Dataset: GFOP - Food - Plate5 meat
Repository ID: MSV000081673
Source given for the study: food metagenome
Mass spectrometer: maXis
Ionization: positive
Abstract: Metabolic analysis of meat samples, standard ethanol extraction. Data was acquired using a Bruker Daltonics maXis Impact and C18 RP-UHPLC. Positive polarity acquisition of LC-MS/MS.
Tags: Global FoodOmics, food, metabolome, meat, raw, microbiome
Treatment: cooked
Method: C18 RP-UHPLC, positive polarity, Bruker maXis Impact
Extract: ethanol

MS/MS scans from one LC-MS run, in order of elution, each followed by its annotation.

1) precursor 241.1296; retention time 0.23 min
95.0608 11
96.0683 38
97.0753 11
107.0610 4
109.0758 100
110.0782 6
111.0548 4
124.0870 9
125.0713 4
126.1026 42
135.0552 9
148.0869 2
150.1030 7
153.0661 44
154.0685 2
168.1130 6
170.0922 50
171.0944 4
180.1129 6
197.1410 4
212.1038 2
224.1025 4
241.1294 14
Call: [M+H]+ of Anserine (C10H16N4O3); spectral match. n1(C)cncc1CC(N=C(O)CCN)C(=O)O.
Assigned peaks: 241.1294: C10H17N4O3+ (precursor) | 224.1025: C10H14N3O3+ | 212.1038: C9H14N3O3+ | 180.1129: C9H14N3O+ | 170.0922: C7H12N3O2+ | 168.1130: C8H14N3O+ | 153.0661: C7H9N2O2+ | 150.1030: C8H12N3+ | 148.0869: C8H10N3+ | 135.0552: C7H7N2O+ | 126.1026: C6H12N3+ | 125.0713: C6H9N2O+ | 124.0870: C6H10N3+ | 111.0548: C5H7N2O+ | 109.0758: C6H9N2+ | 107.0610: C6H7N2+ | 97.0753: C5H9N2+ | 95.0608: C5H7N2+

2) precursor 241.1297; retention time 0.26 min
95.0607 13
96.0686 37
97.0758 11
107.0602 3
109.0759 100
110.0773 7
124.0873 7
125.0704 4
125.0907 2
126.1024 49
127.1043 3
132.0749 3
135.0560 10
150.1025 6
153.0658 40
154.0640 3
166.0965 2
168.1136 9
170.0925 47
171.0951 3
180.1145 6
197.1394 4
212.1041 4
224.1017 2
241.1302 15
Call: Putatively Anserine (C10H16N4O3, [M+H]+): OC(CCN)=NC(Cc1cncn1C)C(=O)O.
Assigned peaks: 241.1302: C10H17N4O3+ (precursor) | 197.1394: C9H17N4O+ | 170.0925: C7H12N3O2+ | 168.1136: C8H14N3O+ | 153.0658: C7H9N2O2+ | 150.1025: C8H12N3+ | 135.0560: C7H7N2O+ | 126.1024: C6H12N3+ | 125.0704: C6H9N2O+ | 124.0873: C6H10N3+ | 109.0759: C6H9N2+ | 107.0602: C6H7N2+ | 97.0758: C5H9N2+ | 95.0607: C5H7N2+

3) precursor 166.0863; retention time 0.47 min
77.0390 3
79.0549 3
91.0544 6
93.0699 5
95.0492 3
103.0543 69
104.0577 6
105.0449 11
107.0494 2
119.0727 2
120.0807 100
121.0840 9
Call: C9H11NO2, seen as [M+H]+. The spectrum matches Phenylalanine, NC(Cc1ccccc1)C(=O)O (MSI level 2).
Assigned peaks: 120.0807: C8H10N+ phenylalanine immonium | 103.0543: C8H7+ | 95.0492: C6H7O+ | 93.0699: C7H9+ | 91.0544: C7H7+ benzyl/tropylium | 79.0549: C6H7+

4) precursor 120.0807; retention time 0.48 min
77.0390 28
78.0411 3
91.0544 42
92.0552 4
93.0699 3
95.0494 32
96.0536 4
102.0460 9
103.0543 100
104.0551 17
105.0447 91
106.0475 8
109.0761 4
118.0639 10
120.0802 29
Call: Composition C8H10N+; not identified further. May be an in-source fragment. (p = 1.00).
Assigned peaks: 120.0802: C8H10N+ (precursor) | 103.0543: C8H7+ | 91.0544: C7H7+ | 77.0390: C6H5+

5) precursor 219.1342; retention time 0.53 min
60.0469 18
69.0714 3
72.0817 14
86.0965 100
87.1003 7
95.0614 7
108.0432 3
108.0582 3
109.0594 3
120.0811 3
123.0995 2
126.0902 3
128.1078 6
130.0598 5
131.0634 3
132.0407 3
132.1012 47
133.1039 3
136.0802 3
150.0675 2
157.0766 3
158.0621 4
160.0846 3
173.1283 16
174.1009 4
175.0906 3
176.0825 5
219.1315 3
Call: C9H19N2O4+; most likely C9H18N2O4 as [M+H]+. No structure assigned. Class: Carboxylic acids and derivatives. (p = 0.96).
Assigned peaks: 219.1315: C9H19N2O4+ (precursor) | 173.1283: C8H17N2O2+ | 132.1012: C6H14NO2+ | 128.1078: C7H14NO+ | 95.0614: C5H7N2+ | 86.0965: C5H12N+ | 72.0817: C4H10N+
Candidates for C9H18N2O4 [M+H]+, with the chance of each: Serylleucine, CC(C)CC(NC(=O)C(N)CO)C(=O)O (0.30) | Ser-Ile, CCC(C)C(NC(=O)C(N)CO)C(=O)O (0.06) | other (0.64)

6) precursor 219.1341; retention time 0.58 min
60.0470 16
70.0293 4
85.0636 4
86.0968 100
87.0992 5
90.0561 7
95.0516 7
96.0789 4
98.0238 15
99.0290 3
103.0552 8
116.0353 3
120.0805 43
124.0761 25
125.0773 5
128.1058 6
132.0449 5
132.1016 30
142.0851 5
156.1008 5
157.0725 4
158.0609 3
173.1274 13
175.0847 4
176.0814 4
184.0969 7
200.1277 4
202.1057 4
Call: C9H19N2O4+; most likely C9H18N2O4 as [M+H]+. No structure assigned. (p = 0.97).
Assigned peaks: 184.0969: C9H14NO3+ | 132.1016: C6H14NO2+ | 124.0761: C7H10NO+ | 120.0805: C8H10N+ | 103.0552: C8H7+ | 98.0238: C4H4NO2+ | 86.0968: C5H12N+ | 70.0293: C3H4NO+

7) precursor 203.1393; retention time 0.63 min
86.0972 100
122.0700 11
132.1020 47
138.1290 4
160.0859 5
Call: C9H19N2O3+; most likely C9H18N2O3 as [M+H]+. No structure assigned. (p = 0.90).
Assigned peaks: 132.1020: C6H14NO2+ | 86.0972: C5H12N+
Candidates for C9H18N2O3 [M+H]+, with the chance of each: Ala-Ile, CCC(C)C(NC(=O)C(C)N)C(=O)O (0.35) | Ala-Leu, CC(C)CC(NC(=O)C(C)N)C(=O)O (0.14) | 2-(3-aminopropanoylamino)-3-methylpentanoic acid, CCC(C)C(NC(=O)CCN)C(=O)O (0.03) | other (0.48)

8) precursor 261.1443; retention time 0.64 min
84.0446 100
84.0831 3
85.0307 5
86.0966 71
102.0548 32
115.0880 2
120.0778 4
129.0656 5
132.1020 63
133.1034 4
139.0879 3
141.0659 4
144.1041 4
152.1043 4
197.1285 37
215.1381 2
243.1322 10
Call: C11H21N2O5+; most likely C11H20N2O5 as [M+H]+. No structure assigned. Class: Carboxylic acids and derivatives. (p = 1.00).
Assigned peaks: 197.1285: C10H17N2O2+ | 132.1020: C6H14NO2+ | 129.0656: C5H9N2O2+ | 102.0548: C4H8NO2+ | 86.0966: C5H12N+ | 84.0446: C4H6NO+
Candidates for C11H20N2O5 [M+H]+, with the chance of each: Glu-Leu, CC(C)CC(NC(=O)C(N)CCC(=O)O)C(=O)O (0.50) | glutamylisoleucine, CCC(C)C(NC(=O)C(N)CCC(=O)O)C(=O)O (0.04) | other (0.46)

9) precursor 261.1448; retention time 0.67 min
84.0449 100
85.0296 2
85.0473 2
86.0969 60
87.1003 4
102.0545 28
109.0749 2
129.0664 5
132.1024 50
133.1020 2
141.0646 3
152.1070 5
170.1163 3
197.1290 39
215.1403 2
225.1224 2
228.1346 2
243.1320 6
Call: C11H21N2O5+; most likely C11H20N2O5 as [M+H]+. No structure assigned. (p = 1.00).
Assigned peaks: 197.1290: C10H17N2O2+ | 152.1070: C9H14NO+ | 132.1024: C6H14NO2+ | 129.0664: C5H9N2O2+ | 102.0545: C4H8NO2+ | 86.0969: C5H12N+ | 84.0449: C4H6NO+
Candidates for C11H20N2O5 [M+H]+, with the chance of each: Glu-Leu, CC(C)CC(NC(=O)C(N)CCC(=O)O)C(=O)O (0.50) | glutamylisoleucine, CCC(C)C(NC(=O)C(N)CCC(=O)O)C(=O)O (0.04) | other (0.46)

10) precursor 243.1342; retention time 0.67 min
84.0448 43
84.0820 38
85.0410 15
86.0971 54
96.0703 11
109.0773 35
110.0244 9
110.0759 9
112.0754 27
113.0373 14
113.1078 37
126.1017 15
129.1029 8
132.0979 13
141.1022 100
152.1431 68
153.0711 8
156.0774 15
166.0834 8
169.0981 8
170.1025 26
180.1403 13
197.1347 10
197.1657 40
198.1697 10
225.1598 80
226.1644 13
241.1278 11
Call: Composition C11H19N2O4+; not identified further. Another ion of the same compound would help confirm this. (p = 0.95).
Assigned peaks: 169.0981: C8H13N2O2+ | 152.1431: C10H18N+ | 141.1022: C7H13N2O+ | 129.1029: C6H13N2O+ | 113.1078: C6H13N2+ | 112.0754: C6H10NO+ | 110.0244: C5H4NO2+ | 86.0971: C5H12N+ | 84.0448: C4H6NO+

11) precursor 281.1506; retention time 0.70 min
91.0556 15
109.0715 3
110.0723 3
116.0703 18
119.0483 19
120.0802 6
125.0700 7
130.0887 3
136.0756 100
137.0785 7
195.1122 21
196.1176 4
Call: Tyrosyl-Valine, CC(C)C(NC(=O)C(N)Cc1ccc(O)cc1)C(=O)O or a close isomer (C14H20N2O4, [M+H]+). (p = 0.94).
Assigned peaks: 195.1122: C10H15N2O2+ | 136.0756: C8H10NO+ | 120.0802: C8H10N+ | 119.0483: C8H7O+ | 116.0703: C5H10NO2+
Candidates for C14H20N2O4 [M+H]+, with the chance of each: Tyrosyl-Valine, CC(C)C(NC(=O)C(N)Cc1ccc(O)cc1)C(=O)O (0.94) | other (0.06)

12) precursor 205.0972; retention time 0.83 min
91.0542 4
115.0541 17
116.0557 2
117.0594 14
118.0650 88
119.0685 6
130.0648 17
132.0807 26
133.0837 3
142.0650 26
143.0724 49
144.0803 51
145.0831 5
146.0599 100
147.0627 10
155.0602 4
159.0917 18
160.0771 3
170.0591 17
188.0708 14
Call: [M+H]+ of Tryptophan (C11H12N2O2); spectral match. NC(Cc1c[nH]c2ccccc12)C(=O)O.
Assigned peaks: 188.0708: C11H10NO2+ | 159.0917: C10H11N2+ tryptophan immonium | 146.0599: C9H8NO+ | 144.0803: C10H10N+ | 143.0724: C10H9N+• | 142.0650: C10H8N+ | 132.0807: C9H10N+ | 130.0648: C9H8N+ indolylmethyl (quinolinium) | 118.0650: C8H8N+ | 115.0541: C9H7+ | 91.0542: C7H7+
